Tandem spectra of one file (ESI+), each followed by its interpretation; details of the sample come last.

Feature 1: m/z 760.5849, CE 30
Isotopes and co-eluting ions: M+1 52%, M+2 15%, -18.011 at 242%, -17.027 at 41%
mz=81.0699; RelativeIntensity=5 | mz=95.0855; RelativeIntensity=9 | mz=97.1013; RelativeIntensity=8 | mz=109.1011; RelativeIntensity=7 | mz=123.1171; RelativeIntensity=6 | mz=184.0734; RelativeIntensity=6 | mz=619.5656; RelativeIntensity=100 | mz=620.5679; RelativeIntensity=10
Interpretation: The ion is C42H83NO8P+. Likely class: Glycerophospholipids. Estimated probability 1.00. Retention 974 s.
Peak assignments: 81.0699 C6H9+; 95.0855 C7H11+; 97.1013 C7H13+; 109.1011 C8H13+; 123.1171 C9H15+; 184.0734 C5H15NO4P+; 619.5656 C40H75O4+

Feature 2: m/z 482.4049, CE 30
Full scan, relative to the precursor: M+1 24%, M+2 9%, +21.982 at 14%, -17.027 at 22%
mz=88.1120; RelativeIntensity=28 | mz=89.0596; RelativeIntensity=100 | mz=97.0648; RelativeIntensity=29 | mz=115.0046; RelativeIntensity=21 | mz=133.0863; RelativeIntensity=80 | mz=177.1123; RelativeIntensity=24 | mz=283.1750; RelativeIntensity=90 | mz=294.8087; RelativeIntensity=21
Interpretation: The ion is C25H56NO7+. Likely class: Organooxygen compounds. Estimated probability 0.98. Retention 974 s.
Peak assignments: 97.0648 C6H9O+; 283.1750 C12H27O7+

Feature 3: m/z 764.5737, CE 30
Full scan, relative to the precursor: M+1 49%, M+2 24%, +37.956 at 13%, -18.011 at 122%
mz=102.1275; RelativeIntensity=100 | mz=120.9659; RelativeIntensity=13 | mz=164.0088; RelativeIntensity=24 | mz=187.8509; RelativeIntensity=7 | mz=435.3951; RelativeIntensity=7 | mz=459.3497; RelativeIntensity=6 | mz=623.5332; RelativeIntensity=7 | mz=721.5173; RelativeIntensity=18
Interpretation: No confident match or formula. Retention 974 s.

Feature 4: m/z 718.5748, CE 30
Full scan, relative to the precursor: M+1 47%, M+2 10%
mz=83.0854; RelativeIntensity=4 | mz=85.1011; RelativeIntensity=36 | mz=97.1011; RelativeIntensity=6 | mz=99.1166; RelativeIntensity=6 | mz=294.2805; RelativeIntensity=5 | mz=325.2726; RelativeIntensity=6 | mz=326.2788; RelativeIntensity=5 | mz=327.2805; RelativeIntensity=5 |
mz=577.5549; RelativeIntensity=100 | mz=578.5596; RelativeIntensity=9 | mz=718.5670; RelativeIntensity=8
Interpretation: The ion is C40H81NO7P+. Likely class: Glycerophospholipids. Estimated probability 0.99. Retention 975 s.
Peak assignments: 83.0854 C6H11+; 85.1011 C6H13+; 97.1011 C7H13+; 99.1166 C7H15+; 325.2726 C20H37O3+; 577.5549 C38H73O3+; 718.5670 C40H81NO7P+ precursor

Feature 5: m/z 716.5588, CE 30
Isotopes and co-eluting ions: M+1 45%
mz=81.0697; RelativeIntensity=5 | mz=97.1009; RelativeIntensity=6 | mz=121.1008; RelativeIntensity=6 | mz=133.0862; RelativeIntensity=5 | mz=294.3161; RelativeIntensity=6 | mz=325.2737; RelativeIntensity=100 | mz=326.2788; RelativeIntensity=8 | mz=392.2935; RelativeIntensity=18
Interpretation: The ion is C40H79NO7P+. Likely class: Glycerophospholipids. Estimated probability 0.99. Retention 975 s.
Peak assignments: 81.0697 C6H9+; 97.1009 C7H13+; 121.1008 C9H13+; 325.2737 C20H37O3+; 392.2935 C27H38NO+

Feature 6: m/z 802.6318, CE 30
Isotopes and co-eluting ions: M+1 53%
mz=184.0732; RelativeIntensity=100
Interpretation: Lipid PC 37:1 (C45H88NO8P, [M+H]+); chains and positions are not fixed. Estimated probability 1.00. Retention 975 s.
Peak assignments: 184.0732 C5H15NO4P+

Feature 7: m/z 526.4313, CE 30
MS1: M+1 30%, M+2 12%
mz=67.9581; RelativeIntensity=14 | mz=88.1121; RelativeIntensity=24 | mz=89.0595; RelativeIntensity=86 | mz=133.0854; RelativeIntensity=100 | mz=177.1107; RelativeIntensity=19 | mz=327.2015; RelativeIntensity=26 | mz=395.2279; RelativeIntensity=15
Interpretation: The ion is C27H60NO8+. Likely class: Organooxygen compounds. Estimated probability 0.99. Retention 976 s.
Peak assignments: 327.2015 C14H31O8+

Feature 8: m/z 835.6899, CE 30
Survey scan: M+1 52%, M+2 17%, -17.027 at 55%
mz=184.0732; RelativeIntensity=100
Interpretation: The ion is C46H96N2O8P+. Likely class: Glycerophospholipids. Estimated probability 0.99. Retention 976 s.
Peak assignments: 184.0732 C5H15NO4P+

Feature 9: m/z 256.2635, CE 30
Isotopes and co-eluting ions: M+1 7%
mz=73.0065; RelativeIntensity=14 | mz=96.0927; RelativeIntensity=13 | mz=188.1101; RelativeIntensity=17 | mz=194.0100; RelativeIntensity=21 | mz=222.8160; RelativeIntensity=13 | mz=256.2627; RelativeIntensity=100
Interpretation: Not annotated. Retention 976 s.

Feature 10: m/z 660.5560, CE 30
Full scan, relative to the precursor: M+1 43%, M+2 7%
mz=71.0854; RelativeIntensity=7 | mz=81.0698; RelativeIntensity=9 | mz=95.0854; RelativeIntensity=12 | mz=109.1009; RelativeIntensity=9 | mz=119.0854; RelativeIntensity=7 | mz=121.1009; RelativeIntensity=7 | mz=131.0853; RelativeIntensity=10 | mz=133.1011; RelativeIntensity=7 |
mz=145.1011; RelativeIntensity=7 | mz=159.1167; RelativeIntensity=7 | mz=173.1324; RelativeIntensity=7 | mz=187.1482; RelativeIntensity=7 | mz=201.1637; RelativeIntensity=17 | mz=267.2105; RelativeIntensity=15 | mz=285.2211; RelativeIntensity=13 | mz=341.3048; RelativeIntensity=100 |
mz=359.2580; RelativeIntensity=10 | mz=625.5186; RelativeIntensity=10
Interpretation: DG 18:0_20:5, C41H70O5, [M+NH4]+; diacylglycerol by its class-specific fragments. Retention 977 s.
Peak assignments: 71.0854 C5H11+; 81.0698 C6H9+; 95.0854 C7H11+; 109.1009 C8H13+; 119.0854 C9H11+; 121.1009 C9H13+; 131.0853 C10H11+; 133.1011 C10H13+; 145.1011 C11H13+; 159.1167 C12H15+; 173.1324 C13H17+; 187.1482 C14H19+; 201.1637 C15H21+; 267.2105 C20H27+; 285.2211 C20H29O+; 341.3048 C21H41O3+; 359.2580 C23H35O3+; 625.5186 C41H69O4+ (H2O + NH3 lost)

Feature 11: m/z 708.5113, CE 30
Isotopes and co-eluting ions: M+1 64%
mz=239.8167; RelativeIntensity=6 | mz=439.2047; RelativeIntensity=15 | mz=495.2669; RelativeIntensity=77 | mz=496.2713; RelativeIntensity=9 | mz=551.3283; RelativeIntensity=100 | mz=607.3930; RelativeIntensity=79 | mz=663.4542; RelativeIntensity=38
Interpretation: Unassigned. Retention 977 s.

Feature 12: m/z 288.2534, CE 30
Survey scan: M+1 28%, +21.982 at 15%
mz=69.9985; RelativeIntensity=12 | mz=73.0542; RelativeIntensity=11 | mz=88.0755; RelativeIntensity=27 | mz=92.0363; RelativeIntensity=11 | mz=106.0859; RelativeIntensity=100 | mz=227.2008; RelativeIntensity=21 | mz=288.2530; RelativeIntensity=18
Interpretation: [M+H]+ of C16H33NO3: Lauryl diethanolamide, CCCCCCCCCCCC(=O)N(CCO)CCO, or an isomer much like it. Likely class: Fatty Acyls. Estimated probability 0.97. Retention 977 s.
Ranked candidates for C16H33NO3 [M+H]+: Lauryl diethanolamide, CCCCCCCCCCCC(=O)N(CCO)CCO: 0.16; not listed: 0.84
Peak assignments: 88.0755 C4H10NO+; 106.0859 C4H12NO2+; 227.2008 C14H27O2+ (C2H7NO lost); 288.2530 C16H34NO3+ precursor

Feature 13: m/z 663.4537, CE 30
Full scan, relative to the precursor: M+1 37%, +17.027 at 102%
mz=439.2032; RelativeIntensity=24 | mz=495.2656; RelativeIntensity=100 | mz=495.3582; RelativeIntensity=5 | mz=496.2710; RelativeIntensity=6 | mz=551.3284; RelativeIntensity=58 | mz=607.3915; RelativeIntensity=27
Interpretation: [M+H]+, C42H63O4P, CC(C)(C)c1ccc(OP(=O)(Oc2ccc(C(C)(C)C)cc2C(C)(C)C)Oc2ccc(C(C)(C)C)cc2C(C)(C)C)c(C(C)(C)C)c1, Tris(2,4-di-tert-butylphenyl)phosphate [level 2]. Belongs to Organic phosphoric acids and derivatives. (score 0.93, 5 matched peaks) Possibly an in-source product of scan 11. Retention 977 s.
Peak assignments: 439.2032 C26H32O4P+; 495.2656 C30H40O4P+; 551.3284 C34H48O4P+; 607.3915 C38H56O4P+ (C4H8 lost)

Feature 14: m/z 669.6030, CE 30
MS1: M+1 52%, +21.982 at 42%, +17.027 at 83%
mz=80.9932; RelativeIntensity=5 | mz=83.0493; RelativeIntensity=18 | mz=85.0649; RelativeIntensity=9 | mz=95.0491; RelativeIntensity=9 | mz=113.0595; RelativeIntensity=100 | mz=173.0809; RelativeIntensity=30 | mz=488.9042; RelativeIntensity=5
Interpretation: C41H81O6+; most likely C41H80O6 as [M+H]+. No structure assigned. Estimated probability 0.78. Retention 977 s.
Peak assignments: 83.0493 C5H7O+; 85.0649 C5H9O+; 95.0491 C6H7O+; 113.0595 C6H9O2+; 173.0809 C8H13O4+

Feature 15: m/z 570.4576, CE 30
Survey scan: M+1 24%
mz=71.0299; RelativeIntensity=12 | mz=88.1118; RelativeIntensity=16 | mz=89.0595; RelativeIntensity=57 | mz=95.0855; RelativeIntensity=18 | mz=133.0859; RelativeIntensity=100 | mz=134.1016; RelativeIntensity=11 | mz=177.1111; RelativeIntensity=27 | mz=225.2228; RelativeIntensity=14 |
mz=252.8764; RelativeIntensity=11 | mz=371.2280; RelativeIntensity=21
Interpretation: C29H64NO9+; most likely C29H60O9 as [M+NH4]+. No structure assigned. Likely class: Organooxygen compounds. Estimated probability 0.91. Retention 977 s.
Ranked candidates for C29H60O9 [M+NH4]+: CCCCCCCCCCCC(C)OCCOCCOCCOCCOCCOCCOCCOCCO: 0.26; CCCCCCCCCCCCCOCCOCCOCCOCCOCCOCCOCCOCCO: 0.14; CCCCCCCCCCC(CC)OCCOCCOCCOCCOCCOCCOCCOCCO (in silico): 0.04; CCCCCCC(CCCCCC)OCCOCCOCCOCCOCCOCCOCCOCCO (in silico): 0.03; not listed: 0.53
Peak assignments: 89.0595 C4H9O2+; 95.0855 C7H11+; 133.0859 C6H13O3+; 177.1111 C8H17O4+; 371.2280 C16H35O9+

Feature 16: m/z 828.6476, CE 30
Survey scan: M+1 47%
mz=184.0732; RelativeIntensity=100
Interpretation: Tentative composition C47H91NO8P+. Retention 978 s.
Peak assignments: 184.0732 C5H15NO4P+

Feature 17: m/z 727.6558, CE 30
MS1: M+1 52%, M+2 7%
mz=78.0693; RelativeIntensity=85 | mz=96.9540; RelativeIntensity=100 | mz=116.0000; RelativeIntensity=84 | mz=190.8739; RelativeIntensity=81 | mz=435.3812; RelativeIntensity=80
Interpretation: Unassigned. Retention 978 s.

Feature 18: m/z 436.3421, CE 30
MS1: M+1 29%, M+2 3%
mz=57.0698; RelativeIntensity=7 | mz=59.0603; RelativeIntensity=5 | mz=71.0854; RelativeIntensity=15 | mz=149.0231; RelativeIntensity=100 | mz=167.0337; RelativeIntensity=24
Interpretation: C26H46NO4+; most likely C26H42O4 as [M+NH4]+. No structure assigned. Likely class: Benzene and substituted derivatives. Estimated probability 0.97. Retention 980 s.
Peak assignments: 57.0698 C4H9+; 71.0854 C5H11+; 149.0231 C8H5O3+; 167.0337 C8H7O4+

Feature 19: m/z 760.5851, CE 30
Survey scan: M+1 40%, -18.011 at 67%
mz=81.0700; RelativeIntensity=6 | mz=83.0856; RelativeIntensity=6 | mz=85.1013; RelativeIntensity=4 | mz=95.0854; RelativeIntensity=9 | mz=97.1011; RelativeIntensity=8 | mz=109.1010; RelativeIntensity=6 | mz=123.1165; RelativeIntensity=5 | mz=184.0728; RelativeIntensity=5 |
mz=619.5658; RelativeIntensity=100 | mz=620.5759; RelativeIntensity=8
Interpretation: phosphatidylethanolamine; PE 37:1; C42H82NO8P; [M+H]+. Sum composition; the individual chains are not resolved. Retention 980 s.
Peak assignments: 81.0700 C6H9+; 83.0856 C6H11+; 85.1013 C6H13+; 95.0854 C7H11+; 97.1011 C7H13+; 109.1010 C8H13+; 123.1165 C9H15+; 619.5658 C40H75O4+

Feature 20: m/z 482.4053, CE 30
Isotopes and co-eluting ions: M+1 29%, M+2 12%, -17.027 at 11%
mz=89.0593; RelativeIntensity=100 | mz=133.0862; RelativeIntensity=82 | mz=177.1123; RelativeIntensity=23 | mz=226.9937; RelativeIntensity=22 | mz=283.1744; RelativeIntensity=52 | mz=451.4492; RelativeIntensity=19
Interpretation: C25H56NO7+; most likely C25H52O7 as [M+NH4]+. No structure assigned. Likely class: Organooxygen compounds. Estimated probability 0.92. Retention 980 s.
Ranked candidates for C25H52O7 [M+NH4]+: CCCCCCCCCCCCCOCCOCCOCCOCCOCCOCCO: 0.28; CCCCCCCCCCCC(C)OCCOCCOCCOCCOCCOCCO (in silico): 0.06; not listed: 0.66
Peak assignments: 283.1744 C12H27O7+

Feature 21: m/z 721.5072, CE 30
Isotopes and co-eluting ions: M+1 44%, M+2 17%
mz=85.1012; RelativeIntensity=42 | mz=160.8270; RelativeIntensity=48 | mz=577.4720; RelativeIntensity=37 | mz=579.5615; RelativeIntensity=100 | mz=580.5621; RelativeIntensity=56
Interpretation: No confident match or formula. Retention 981 s.

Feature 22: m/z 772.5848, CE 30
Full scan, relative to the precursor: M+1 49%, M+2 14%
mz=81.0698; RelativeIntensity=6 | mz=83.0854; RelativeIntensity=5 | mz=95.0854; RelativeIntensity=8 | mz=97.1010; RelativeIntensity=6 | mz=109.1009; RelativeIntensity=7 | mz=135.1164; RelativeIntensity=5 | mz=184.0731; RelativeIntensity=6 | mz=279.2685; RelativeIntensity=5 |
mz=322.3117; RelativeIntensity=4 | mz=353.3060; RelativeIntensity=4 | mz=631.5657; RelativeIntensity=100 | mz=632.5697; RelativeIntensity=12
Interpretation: The ion is C43H83NO8P+. Likely class: Glycerophospholipids. Estimated probability 1.00. Retention 981 s.
Peak assignments: 81.0698 C6H9+; 83.0854 C6H11+; 95.0854 C7H11+; 97.1010 C7H13+; 109.1009 C8H13+; 135.1164 C10H15+; 184.0731 C5H15NO4P+; 279.2685 C19H35O+; 631.5657 C41H75O4+

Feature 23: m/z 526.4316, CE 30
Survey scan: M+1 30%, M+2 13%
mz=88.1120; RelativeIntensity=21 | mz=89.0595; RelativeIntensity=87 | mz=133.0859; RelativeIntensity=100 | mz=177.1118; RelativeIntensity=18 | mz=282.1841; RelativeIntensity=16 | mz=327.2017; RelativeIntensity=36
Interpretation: The ion is C27H60NO8+. Likely class: Organooxygen compounds. Estimated probability 0.99. Retention 982 s.
Peak assignments: 327.2017 C14H31O8+

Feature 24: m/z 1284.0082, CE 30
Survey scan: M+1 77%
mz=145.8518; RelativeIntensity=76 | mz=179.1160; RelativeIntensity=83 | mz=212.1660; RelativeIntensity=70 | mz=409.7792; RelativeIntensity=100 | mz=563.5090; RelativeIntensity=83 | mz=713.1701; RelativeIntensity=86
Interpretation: No confident match or formula. Retention 982 s.

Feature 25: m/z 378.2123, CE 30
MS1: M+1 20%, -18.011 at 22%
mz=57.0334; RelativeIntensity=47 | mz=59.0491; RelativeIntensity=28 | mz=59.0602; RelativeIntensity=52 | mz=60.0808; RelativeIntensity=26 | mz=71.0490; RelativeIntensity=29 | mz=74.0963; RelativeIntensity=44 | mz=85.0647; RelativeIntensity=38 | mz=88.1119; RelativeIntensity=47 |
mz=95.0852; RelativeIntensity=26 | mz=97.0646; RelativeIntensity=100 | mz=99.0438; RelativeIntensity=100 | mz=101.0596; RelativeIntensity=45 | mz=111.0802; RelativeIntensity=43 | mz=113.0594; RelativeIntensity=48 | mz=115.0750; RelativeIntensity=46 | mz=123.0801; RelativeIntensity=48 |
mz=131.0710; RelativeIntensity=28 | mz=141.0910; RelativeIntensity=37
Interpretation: The ion is C17H32NO8+. Estimated probability 0.95. Retention 983 s.
Peak assignments: 57.0334 C3H5O+; 59.0491 C3H7O+; 71.0490 C4H7O+; 85.0647 C5H9O+; 95.0852 C7H11+; 97.0646 C6H9O+; 99.0438 C5H7O2+; 101.0596 C5H9O2+; 111.0802 C7H11O+; 113.0594 C6H9O2+; 115.0750 C6H11O2+; 123.0801 C8H11O+; 131.0710 C6H11O3+; 141.0910 C8H13O2+

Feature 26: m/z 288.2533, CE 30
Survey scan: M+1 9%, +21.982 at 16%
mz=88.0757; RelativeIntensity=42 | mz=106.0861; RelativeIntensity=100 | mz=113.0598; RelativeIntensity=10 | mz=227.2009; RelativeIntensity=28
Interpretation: [M+H]+ of C16H33NO3: Lauryl diethanolamide, CCCCCCCCCCCC(=O)N(CCO)CCO, or an isomer much like it. Likely class: Fatty Acyls. Estimated probability 0.99. Retention 983 s.
Ranked candidates for C16H33NO3 [M+H]+: Lauryl diethanolamide, CCCCCCCCCCCC(=O)N(CCO)CCO: 0.16; not listed: 0.84
Peak assignments: 88.0757 C4H10NO+; 106.0861 C4H12NO2+; 113.0598 C6H9O2+; 227.2009 C14H27O2+ (C2H7NO lost)

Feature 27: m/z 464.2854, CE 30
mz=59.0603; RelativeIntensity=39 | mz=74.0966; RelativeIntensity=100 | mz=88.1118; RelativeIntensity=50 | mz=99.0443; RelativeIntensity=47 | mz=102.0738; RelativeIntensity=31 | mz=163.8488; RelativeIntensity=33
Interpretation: The ion is C22H42NO9+. This ion alone may not settle the call. Estimated probability 0.92. Retention 983 s.
Peak assignments: 74.0966 C4H12N+; 88.1118 C5H14N+; 99.0443 C5H7O2+

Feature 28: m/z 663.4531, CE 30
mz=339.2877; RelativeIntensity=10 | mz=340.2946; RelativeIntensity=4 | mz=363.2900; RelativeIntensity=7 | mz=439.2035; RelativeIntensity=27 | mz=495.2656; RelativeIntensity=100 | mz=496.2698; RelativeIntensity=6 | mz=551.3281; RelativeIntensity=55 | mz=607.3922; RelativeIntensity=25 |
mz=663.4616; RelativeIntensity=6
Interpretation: [M+H]+, C42H63O4P, CC(C)(C)c1ccc(OP(=O)(Oc2ccc(C(C)(C)C)cc2C(C)(C)C)Oc2ccc(C(C)(C)C)cc2C(C)(C)C)c(C(C)(C)C)c1, Tris(2,4-di-tert-butylphenyl)phosphate [level 2]. Compound class: Organic phosphoric acids and derivatives. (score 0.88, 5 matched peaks). Retention 983 s.
Peak assignments: 439.2035 C26H32O4P+; 495.2656 C30H40O4P+; 551.3281 C34H48O4P+

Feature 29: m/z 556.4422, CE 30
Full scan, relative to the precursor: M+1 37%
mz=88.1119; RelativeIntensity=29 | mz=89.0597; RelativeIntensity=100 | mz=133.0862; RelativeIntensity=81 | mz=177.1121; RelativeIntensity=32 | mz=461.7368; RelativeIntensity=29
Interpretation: The ion is C28H62NO9+. Estimated probability 0.97. Retention 983 s.
Peak assignments: 89.0597 C4H9O2+; 133.0862 C6H13O3+; 177.1121 C8H17O4+

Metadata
Organism or sample type: Caenorhabditis elegans
Mass spectrometer: Thermo Orbitrap ID-X Tribrid
Study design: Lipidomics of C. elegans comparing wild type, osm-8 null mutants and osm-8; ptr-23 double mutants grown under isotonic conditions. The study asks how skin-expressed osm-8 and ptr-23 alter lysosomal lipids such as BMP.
Genotype: osm-8(dr170) mutant
Material: whole worms (day 1 adults)
Time: day 1 adult
Method: positive mode lipidomics, C18
Medium: NGM plates with OP50, 51 mM NaCl
Dataset: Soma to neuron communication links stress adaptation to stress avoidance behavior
